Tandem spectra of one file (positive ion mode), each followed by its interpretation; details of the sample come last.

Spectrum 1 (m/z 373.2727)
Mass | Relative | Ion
355.262 | 999 | C24H35O2+
373.277 | 437 | 
356.263 | 234 | 
268.262 | 126 | 
119.086 | 107 | C9H11+
145.099 | 90 | 
227.172 | 78 | 
147.117 | 76 | C11H15+
157.100 | 76 | 
171.116 | 71 | C13H15+
175.148 | 62 | C13H19+
247.165 | 62 | 
199.147 | 60 | C15H19+
338.254 | 54 | 
213.165 | 52 | 
185.132 | 50 | C14H17+
319.246 | 48 | 
107.086 | 46 | C8H11+
371.326 | 46 | 
299.132 | 45 | 
215.175 | 43 | 
261.187 | 42 | 
135.117 | 42 | C10H15+
169.101 | 42 | C13H13+
109.101 | 41 | C8H13+
200.150 | 40 | 
159.119 | 40 | 
235.167 | 40 | 
313.212 | 40 | 
225.155 | 39 | 
337.251 | 39 | 
183.115 | 38 | 
213.128 | 37 | 
335.255 | 37 | 
291.188 | 37 | 
351.153 | 36 | 
-> Composition C24H37O3+; not identified further. Estimated probability 0.99. Observed at 6.4 min.

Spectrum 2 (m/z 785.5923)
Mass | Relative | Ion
357.277 | 999 | C24H37O2+
375.287 | 461 | C24H39O3+
358.282 | 240 | 
376.294 | 120 | 
339.268 | 116 | C24H35O+
340.272 | 60 | 
373.275 | 38 | 
391.282 | 38 | 
175.147 | 33 | 
355.259 | 31 | 
321.256 | 30 | 
161.132 | 28 | 
173.134 | 27 | 
209.154 | 26 | 
135.117 | 25 | 
229.158 | 23 | 
359.283 | 23 | 
147.115 | 21 | 
247.171 | 20 | 
393.299 | 20 | 
121.101 | 19 | 
785.587 | 18 | C48H81O8+ (precursor)
149.135 | 18 | 
261.185 | 18 | 
133.100 | 18 | 
215.174 | 18 | 
203.175 | 15 | 
187.147 | 15 | 
377.295 | 15 | 
189.162 | 14 | 
392.285 | 14 | 
181.121 | 13 | 
219.174 | 13 | 
275.201 | 13 | 
223.166 | 13 | 
235.170 | 13 | 
-> Composition C48H81O8+; not identified further. Class: Steroids and steroid derivatives. Estimated probability 1.00. Observed at 6.1 min.

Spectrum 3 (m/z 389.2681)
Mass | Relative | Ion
371.256 | 999 | C24H35O3+
389.268 | 959 | C24H37O4+ (precursor)
353.247 | 512 | C24H33O2+
372.264 | 225 | C24H36O3+•
373.272 | 195 | 
355.264 | 151 | 
335.238 | 112 | C24H31O+
387.249 | 79 | 
354.253 | 68 | 
159.117 | 64 | C12H15+
131.085 | 59 | C10H11+
145.102 | 58 | C11H13+
343.263 | 56 | C23H35O2+
237.164 | 56 | 
197.132 | 54 | C15H17+
215.142 | 54 | C15H19O+
161.129 | 45 | 
163.113 | 44 | 
193.121 | 44 | C12H17O2+
181.125 | 42 | 
147.117 | 41 | C11H15+
211.148 | 39 | 
229.162 | 39 | 
387.288 | 39 | 
171.116 | 37 | 
227.142 | 37 | 
135.117 | 36 | 
169.100 | 33 | 
239.180 | 31 | 
353.194 | 31 | 
182.109 | 31 | 
119.085 | 30 | 
175.111 | 30 | 
307.242 | 30 | 
387.191 | 30 | 
336.239 | 29 | 
-> Composition C24H37O4+; not identified further. Estimated probability 1.00. Observed at 5.5 min.

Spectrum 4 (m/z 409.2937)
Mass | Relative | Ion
355.261 | 999 | C24H35O2+
373.274 | 659 | C24H37O3+
356.264 | 505 | 
391.286 | 275 | C24H39O4+
389.272 | 163 | 
255.213 | 154 | 
371.265 | 132 | 
187.143 | 123 | 
135.117 | 119 | C10H15+
159.117 | 115 | C12H15+
353.246 | 115 | 
185.132 | 113 | C14H17+
259.165 | 107 | 
145.100 | 105 | C11H13+
343.263 | 104 | C23H35O2+
173.129 | 103 | 
327.272 | 103 | 
357.266 | 100 | 
171.117 | 96 | C13H15+
119.087 | 95 | 
169.100 | 93 | C13H13+
95.086 | 90 | C7H11+
372.676 | 88 | 
392.285 | 88 | 
147.123 | 82 | 
215.181 | 80 | 
211.146 | 73 | C16H19+
161.132 | 72 | C12H17+
245.150 | 72 | 
261.181 | 66 | 
191.118 | 65 | 
153.087 | 63 | 
353.066 | 61 | 
124.053 | 59 | 
183.085 | 58 | 
374.285 | 57 | 
-> Composition C24H41O5+; not identified further. Estimated probability 1.00. Observed at 5.9 min.
Possible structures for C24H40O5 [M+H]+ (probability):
  Muricholic acid, CC(CCC(=O)O)C1CCC2C3C(O)C(O)C4CC(O)CCC4(C)C3CCC12C: 0.07
  1,3,12-Trihydroxycholan-24-oic acid, CC(CCC(=O)O)C1CCC2C3CCC4CC(O)CC(O)C4(C)C3CC(O)C12C: 0.04
  other: 0.89

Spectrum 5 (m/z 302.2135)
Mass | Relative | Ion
285.187 | 999 | C16H29O2S+
165.163 | 652 | C12H21+
302.215 | 619 | C16H32NO2S+ (precursor)
207.173 | 516 | C14H23O+
189.164 | 365 | C14H21+
286.188 | 285 | 
95.088 | 225 | 
225.182 | 192 | 
109.102 | 132 | 
97.102 | 87 | 
133.102 | 81 | 
149.130 | 73 | 
208.174 | 66 | 
163.149 | 63 | C12H19+
166.167 | 58 | 
123.118 | 57 | 
121.100 | 54 | 
83.088 | 53 | 
137.095 | 53 | C9H13O+
147.116 | 52 | C11H15+
107.085 | 51 | C8H11+
85.064 | 50 | C5H9O+
145.102 | 47 | C11H13+
141.093 | 46 | 
293.736 | 40 | 
226.176 | 38 | 
169.123 | 36 | 
228.190 | 34 | 
283.175 | 34 | 
287.218 | 34 | 
272.135 | 33 | 
271.163 | 31 | 
287.184 | 30 | 
155.092 | 29 | 
168.161 | 29 | 
188.149 | 29 | 
-> Composition C16H32NO2S+; not identified further. Estimated probability 0.97. Observed at 5.9 min.

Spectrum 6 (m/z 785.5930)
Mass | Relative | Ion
357.279 | 999 | C24H37O2+
375.290 | 446 | C24H39O3+
358.281 | 264 | 
376.293 | 118 | 
391.284 | 102 | C24H39O4+
355.264 | 72 | C24H35O2+
161.133 | 70 | C12H17+
373.272 | 69 | C24H37O3+
147.116 | 59 | C11H15+
195.138 | 52 | C12H19O2+
135.117 | 46 | C10H15+
339.273 | 46 | 
263.204 | 39 | 
359.278 | 35 | 
149.134 | 33 | 
203.180 | 30 | 
221.150 | 28 | 
392.292 | 27 | 
275.202 | 25 | 
247.170 | 25 | 
209.156 | 24 | 
235.169 | 24 | 
356.294 | 23 | 
389.270 | 23 | 
301.215 | 23 | 
243.207 | 21 | 
393.296 | 21 | 
181.122 | 20 | 
261.186 | 20 | 
357.197 | 19 | 
356.265 | 19 | 
392.316 | 19 | 
249.184 | 19 | 
374.274 | 19 | 
189.163 | 18 | 
299.253 | 17 | 
-> Composition C48H81O8+; not identified further. Class: Steroids and steroid derivatives. Estimated probability 1.00. Observed at 5.9 min.

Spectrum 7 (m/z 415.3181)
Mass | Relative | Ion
397.310 | 999 | C27H41O2+
415.319 | 923 | C27H43O3+ (precursor)
413.307 | 559 | 
398.311 | 277 | 
213.163 | 235 | C16H21+
161.132 | 162 | C12H17+
81.071 | 158 | 
143.085 | 154 | C11H11+
373.278 | 139 | 
159.117 | 134 | C12H15+
396.299 | 133 | C27H40O2+•
133.099 | 119 | 
147.117 | 118 | C11H15+
255.207 | 114 | 
357.276 | 111 | C24H37O2+
173.133 | 110 | C13H17+
395.293 | 110 | 
355.269 | 96 | 
119.086 | 95 | C9H11+
413.166 | 94 | 
171.120 | 92 | 
149.131 | 91 | 
135.120 | 85 | 
175.143 | 85 | 
187.146 | 85 | 
183.114 | 78 | 
239.183 | 78 | 
109.099 | 75 | 
95.088 | 74 | 
131.086 | 73 | C10H11+
379.302 | 72 | 
227.178 | 69 | C17H23+
197.133 | 66 | C15H17+
315.232 | 62 | C21H31O2+
145.099 | 60 | 
198.140 | 58 | 
-> Composition C27H43O3+; not identified further. Class: Steroids and steroid derivatives. Estimated probability 0.98. Observed at 5.7 min.

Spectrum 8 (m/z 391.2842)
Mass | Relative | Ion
373.274 | 999 | C24H37O3+
355.263 | 744 | C24H35O2+
391.283 | 727 | C24H39O4+ (precursor)
389.268 | 360 | 
371.257 | 233 | 
374.280 | 186 | 
353.252 | 160 | 
356.291 | 149 | 
159.117 | 140 | C12H15+
337.252 | 106 | C24H33O+
199.148 | 97 | C15H19+
327.268 | 88 | C23H35O+
161.134 | 87 | 
173.134 | 75 | 
181.118 | 67 | 
335.236 | 64 | 
372.258 | 62 | 
123.119 | 59 | 
133.101 | 58 | C10H13+
223.150 | 55 | 
143.084 | 54 | C11H11+
357.278 | 54 | 
389.228 | 50 | 
307.264 | 48 | C20H35O2+
135.118 | 46 | 
233.152 | 43 | C15H21O2+
338.259 | 43 | 
109.103 | 42 | 
375.310 | 42 | 
147.080 | 40 | 
246.157 | 40 | 
319.243 | 38 | 
145.099 | 38 | 
215.179 | 37 | 
119.084 | 36 | 
147.117 | 36 | 
-> Composition C24H39O4+; not identified further. Estimated probability 1.00. Observed at 6.0 min.

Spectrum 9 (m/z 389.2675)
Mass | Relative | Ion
389.268 | 999 | C24H37O4+ (precursor)
371.256 | 352 | C24H35O3+
353.247 | 340 | C24H33O2+
335.236 | 88 | C24H31O+
355.257 | 86 | 
372.262 | 80 | 
159.115 | 63 | 
343.260 | 59 | C23H35O2+
354.246 | 52 | 
157.100 | 51 | C12H13+
197.132 | 51 | C15H17+
369.241 | 46 | 
387.248 | 46 | 
135.118 | 46 | 
373.271 | 46 | 
171.117 | 41 | C13H15+
215.139 | 39 | 
121.104 | 35 | 
211.151 | 34 | 
175.111 | 33 | C12H15O+
133.101 | 30 | C10H13+
245.151 | 30 | 
173.133 | 27 | C13H17+
105.070 | 26 | C8H9+
145.102 | 26 | C11H13+
151.111 | 26 | C10H15O+
344.264 | 26 | 
183.120 | 25 | 
131.086 | 24 | C10H11+
155.086 | 24 | C12H11+
227.173 | 24 | 
189.126 | 24 | 
229.158 | 24 | C16H21O+
253.193 | 23 | 
149.132 | 23 | C11H17+
173.096 | 23 | C12H13O+
-> Composition C24H37O4+; not identified further. Estimated probability 1.00. Observed at 5.4 min.
Possible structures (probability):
  3beta-Hydroxy-11-oxo-5beta-chol-8-en-24-oic Acid, CC(CCC(=O)O)C1CCC2C3=C(C(=O)CC21C)C1(C)CCC(O)CC1CC3 as [M+H]+: 0.04
  3,12-Diketocholanic acid, CC(CCC(=O)O)C1CCC2C3CCC4CC(=O)CCC4(C)C3CC(=O)C12C as [M+H]+: 0.04
  3beta,7alpha,12alpha-Trihydroxychol-5-en-24-oic Acid, CC(CCC(=O)O)C1CCC2C3C(O)C=C4CC(O)CCC4(C)C3CC(O)C12C as [M+H-H2O]+: 0.03
  other: 0.89

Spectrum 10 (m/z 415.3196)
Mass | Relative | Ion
415.320 | 999 | C27H43O3+ (precursor)
397.308 | 964 | C27H41O2+
413.304 | 273 | 
398.312 | 244 | 
395.292 | 124 | 
159.115 | 104 | 
357.276 | 86 | C24H37O2+
255.211 | 79 | C19H27+
121.100 | 78 | C9H13+
213.163 | 73 | C16H21+
133.102 | 72 | 
147.118 | 68 | C11H15+
227.179 | 56 | C17H23+
85.030 | 52 | 
199.147 | 52 | C15H19+
379.299 | 52 | C27H39O+
119.086 | 51 | C9H11+
215.178 | 50 | C16H23+
399.318 | 49 | 
185.133 | 48 | C14H17+
303.233 | 45 | C20H31O2+
81.072 | 44 | 
143.084 | 43 | 
165.125 | 42 | 
355.253 | 42 | 
171.118 | 40 | 
341.249 | 38 | 
157.098 | 35 | 
161.134 | 34 | 
339.256 | 32 | 
107.088 | 32 | 
201.164 | 32 | 
396.292 | 32 | 
149.131 | 31 | 
373.273 | 31 | 
145.100 | 29 | 
-> Composition C27H43O3+; not identified further. Estimated probability 1.00. Observed at 5.7 min.

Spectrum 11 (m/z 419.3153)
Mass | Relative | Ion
383.294 | 999 | C26H39O2+
401.306 | 935 | C26H41O3+
402.308 | 296 | 
337.252 | 270 | C24H33O+
384.296 | 247 | 
161.132 | 231 | C12H17+
355.262 | 207 | 
159.117 | 168 | C12H15+
133.100 | 128 | C10H13+
147.117 | 104 | C11H15+
371.295 | 103 | 
223.167 | 96 | 
338.253 | 85 | 
235.167 | 80 | 
149.132 | 78 | C11H17+
199.150 | 75 | 
319.244 | 75 | 
173.131 | 75 | 
129.091 | 70 | C7H13O2+
187.147 | 69 | C14H19+
221.153 | 69 | C14H21O2+
135.118 | 63 | 
213.163 | 62 | C16H21+
227.181 | 61 | 
419.315 | 60 | C26H43O4+ (precursor)
131.088 | 60 | 
81.072 | 56 | 
163.111 | 54 | C11H15O+
171.117 | 54 | C13H15+
403.319 | 52 | 
309.255 | 52 | 
189.130 | 50 | 
175.147 | 50 | C13H19+
101.061 | 46 | 
177.125 | 45 | 
119.084 | 44 | 
-> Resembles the [M+H]+ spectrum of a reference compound (COC(=O)CCC(C)C1CCC2C3CC(=O)C4CC(O)CCC4(C)C3CCC12C, m/z 405.2999); the precursor differs by +CH2. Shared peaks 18, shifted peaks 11. That gives C26H42O4 ([M+H]+). Treat the relationship as a lead only. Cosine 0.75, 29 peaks. Observed at 6.5 min.

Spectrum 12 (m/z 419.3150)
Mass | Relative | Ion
401.303 | 999 | C26H41O3+
383.294 | 965 | C26H39O2+
355.262 | 317 | C24H35O2+
384.296 | 247 | 
337.250 | 242 | 
159.116 | 185 | C12H15+
161.132 | 183 | C12H17+
402.308 | 165 | 
213.162 | 154 | 
147.117 | 130 | C11H15+
119.088 | 109 | 
173.134 | 101 | 
149.131 | 98 | 
371.295 | 96 | 
145.104 | 86 | 
177.128 | 83 | 
319.240 | 83 | C24H31+
175.149 | 77 | 
133.103 | 74 | 
165.127 | 63 | C11H17O+
356.268 | 62 | 
135.118 | 59 | C10H15+
199.149 | 59 | C15H19+
403.310 | 55 | 
157.101 | 54 | C12H13+
357.272 | 54 | 
209.153 | 53 | 
191.148 | 50 | 
419.314 | 50 | C26H43O4+ (precursor)
163.112 | 46 | C11H15O+
227.179 | 44 | C17H23+
372.299 | 44 | 
129.092 | 43 | C7H13O2+
325.251 | 43 | 
148.124 | 43 | 
275.206 | 43 | 
-> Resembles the [M+H]+ spectrum of a known compound (CCc1ccccc1OC(=O)CCC(C)C1CCC2C3C(=O)CC4CC(O)CCC4(C)C3CCC12C, m/z 495.3469); the precursor differs by -C6H4. (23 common, 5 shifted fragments) So [M+H]+ of C26H42O4. The scaffold is a hypothesis. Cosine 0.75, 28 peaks. Observed at 6.5 min.

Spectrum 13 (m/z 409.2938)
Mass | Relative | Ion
355.263 | 999 | C24H35O2+
373.273 | 351 | C24H37O3+
356.264 | 283 | 
343.265 | 183 | C23H35O2+
391.282 | 123 | C24H39O4+
187.148 | 94 | C14H19+
374.278 | 81 | 
227.180 | 75 | 
119.085 | 73 | C9H11+
175.110 | 61 | C12H15O+
337.253 | 61 | C24H33O+
147.117 | 57 | C11H15+
171.120 | 57 | 
373.236 | 56 | 
392.283 | 56 | 
131.087 | 54 | 
145.101 | 51 | C11H13+
353.235 | 51 | 
407.282 | 50 | 
245.151 | 49 | 
161.131 | 48 | 
357.267 | 48 | 
409.297 | 46 | C24H41O5+ (precursor)
201.163 | 45 | C15H21+
215.180 | 45 | C16H23+
193.119 | 44 | 
339.217 | 43 | C19H31O5+
190.176 | 41 | 
395.287 | 41 | 
407.221 | 40 | 
319.241 | 40 | 
255.209 | 38 | 
275.200 | 38 | 
299.194 | 38 | 
175.150 | 38 | 
371.253 | 38 | 
-> C24H41O5+; most likely C24H40O5 as [M+H]+. No structure assigned. Estimated probability 0.99. Observed at 5.9 min.
Possible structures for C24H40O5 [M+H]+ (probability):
  CC(CCC(=O)O)C1CCC2C3C(O)CC4CC(O)CCC4(CO)C3CCC12C: 0.07
  3alpha,11beta,12beta-Trihydroxy-5beta-cholan-24-oic Acid, CC(CCC(=O)O)C1CCC2C3CCC4CC(O)CCC4(C)C3C(O)C(O)C12C: 0.06
  3alpha,7beta,21chi-Trihydroxy-5beta-cholan-24-oic Acid, CC12CCC(O)CC1CC(O)C1C2CCC2(C)C(C(CO)CCC(=O)O)CCC12: 0.03
  other: 0.84

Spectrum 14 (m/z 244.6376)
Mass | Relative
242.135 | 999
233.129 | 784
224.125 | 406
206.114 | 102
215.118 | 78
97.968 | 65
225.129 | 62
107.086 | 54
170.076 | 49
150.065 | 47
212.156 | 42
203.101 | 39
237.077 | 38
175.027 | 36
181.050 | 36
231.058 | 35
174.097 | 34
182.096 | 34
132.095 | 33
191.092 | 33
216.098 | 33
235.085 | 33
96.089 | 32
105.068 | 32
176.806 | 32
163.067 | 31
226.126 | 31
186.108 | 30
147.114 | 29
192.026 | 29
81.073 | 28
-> Unknown. Observed at 5.6 min.

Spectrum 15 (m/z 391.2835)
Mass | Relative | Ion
373.274 | 999 | C24H37O3+
355.263 | 852 | C24H35O2+
391.283 | 651 | C24H39O4+ (precursor)
389.268 | 527 | 
374.276 | 304 | 
371.256 | 229 | 
353.247 | 213 | 
356.294 | 203 | 
159.118 | 184 | 
357.287 | 117 | 
327.267 | 109 | C23H35O+
337.250 | 94 | C24H33O+
145.101 | 92 | C11H13+
309.259 | 85 | 
354.245 | 82 | 
213.164 | 77 | C16H21+
195.135 | 76 | 
372.263 | 72 | 
133.101 | 70 | C10H13+
199.148 | 64 | C15H19+
149.134 | 59 | 
215.179 | 57 | C16H23+
247.167 | 56 | 
173.130 | 55 | 
157.100 | 54 | 
307.262 | 54 | C20H35O2+
147.112 | 54 | 
259.169 | 54 | C17H23O2+
161.133 | 53 | 
123.117 | 52 | C9H15+
335.233 | 49 | 
339.269 | 46 | 
191.142 | 46 | C13H19O+
319.248 | 45 | 
207.136 | 44 | 
121.101 | 43 | C9H13+
-> Composition C24H39O4+; not identified further. Possibly formed in the source. Estimated probability 1.00. Observed at 5.9 min.

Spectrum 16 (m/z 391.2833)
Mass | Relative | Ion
373.272 | 999 | C24H37O3+
355.262 | 671 | C24H35O2+
391.282 | 399 | C24H39O4+ (precursor)
337.253 | 267 | C24H33O+
327.267 | 263 | C23H35O+
215.178 | 243 | 
374.278 | 242 | 
389.270 | 210 | 
356.266 | 160 | 
309.257 | 147 | C23H33+
353.247 | 138 | 
371.259 | 126 | 
161.135 | 110 | 
173.130 | 100 | 
147.118 | 97 | 
133.101 | 94 | C10H13+
159.116 | 94 | C12H15+
199.148 | 92 | C15H19+
175.147 | 78 | C13H19+
247.167 | 77 | C16H23O2+
261.186 | 73 | C17H25O2+
201.165 | 71 | C15H21+
175.113 | 67 | 
310.262 | 65 | 
216.182 | 64 | 
319.241 | 64 | C24H31+
121.102 | 61 | 
335.232 | 61 | 
227.179 | 60 | C17H23+
354.248 | 60 | 
187.147 | 58 | C14H19+
338.254 | 56 | 
119.085 | 53 | C9H11+
145.101 | 53 | C11H13+
372.262 | 52 | 
193.119 | 50 | 
-> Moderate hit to 12-Ketolithocholic acid, CC(CCC(=O)O)C1CCC2C3CCC4CC(O)CCC4(C)C3CC(=O)C12C; C24H38O4 as [M+H]+. The formula is firmer than the structure. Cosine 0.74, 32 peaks. Observed at 5.9 min.

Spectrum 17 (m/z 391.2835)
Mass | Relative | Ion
355.262 | 999 | C24H35O2+
373.273 | 527 | C24H37O3+
356.266 | 222 | 
374.274 | 107 | 
391.286 | 103 | C24H39O4+ (precursor)
161.132 | 94 | C12H17+
213.162 | 90 | C16H21+
147.117 | 57 | C11H15+
337.252 | 55 | C24H33O+
207.138 | 54 | C13H19O2+
371.256 | 52 | 
145.101 | 52 | C11H13+
159.117 | 51 | C12H15+
133.101 | 48 | C10H13+
389.267 | 41 | 
119.085 | 41 | C9H11+
199.146 | 39 | 
245.155 | 39 | 
231.174 | 37 | 
247.167 | 37 | 
201.164 | 36 | 
107.085 | 36 | 
261.185 | 33 | 
135.116 | 32 | 
193.121 | 31 | 
185.133 | 30 | 
121.100 | 29 | 
259.169 | 26 | 
211.149 | 26 | 
353.245 | 25 | 
313.217 | 25 | 
319.240 | 25 | 
173.132 | 22 | 
241.194 | 22 | 
105.071 | 21 | 
375.277 | 20 | 
-> Composition C24H39O4+; not identified further. Class: Steroids and steroid derivatives. Estimated probability 1.00. Observed at 5.5 min.

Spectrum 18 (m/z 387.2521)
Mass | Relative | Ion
387.252 | 999 | C24H35O4+ (precursor)
369.241 | 712 | C24H33O3+
355.262 | 310 | 
311.199 | 251 | C21H27O2+
370.245 | 214 | 
173.096 | 205 | C12H13O+
210.141 | 203 | C16H18+•
155.086 | 155 | C12H11+
327.266 | 150 | 
373.272 | 143 | 
351.234 | 139 | 
215.178 | 136 | C16H23+
183.118 | 128 | 
371.256 | 123 | 
227.143 | 113 | C16H19O+
163.109 | 106 | 
109.101 | 105 | C8H13+
385.273 | 96 | 
325.218 | 92 | 
353.249 | 91 | 
145.104 | 89 | 
133.100 | 88 | 
209.129 | 82 | 
173.133 | 75 | 
247.163 | 75 | 
249.164 | 73 | 
119.084 | 71 | C9H11+
185.134 | 71 | 
261.186 | 71 | C17H25O2+
143.085 | 70 | C11H11+
179.093 | 68 | 
293.188 | 68 | C21H25O+
149.134 | 66 | 
237.142 | 64 | 
156.088 | 60 | 
121.107 | 59 | 
-> Composition C24H35O4+; not identified further. Estimated probability 0.98. Observed at 5.7 min.

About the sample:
Organism: Mus musculus
Instrument: maXis
Method: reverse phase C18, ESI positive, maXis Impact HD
Antibiotics: none
Extract: ethanol-water (9:1)
Health: NASH driven HCC, TGFbrko
Time: 5 months
Material: feces
Treatment: high-fat diet
Strain: FVB
Study: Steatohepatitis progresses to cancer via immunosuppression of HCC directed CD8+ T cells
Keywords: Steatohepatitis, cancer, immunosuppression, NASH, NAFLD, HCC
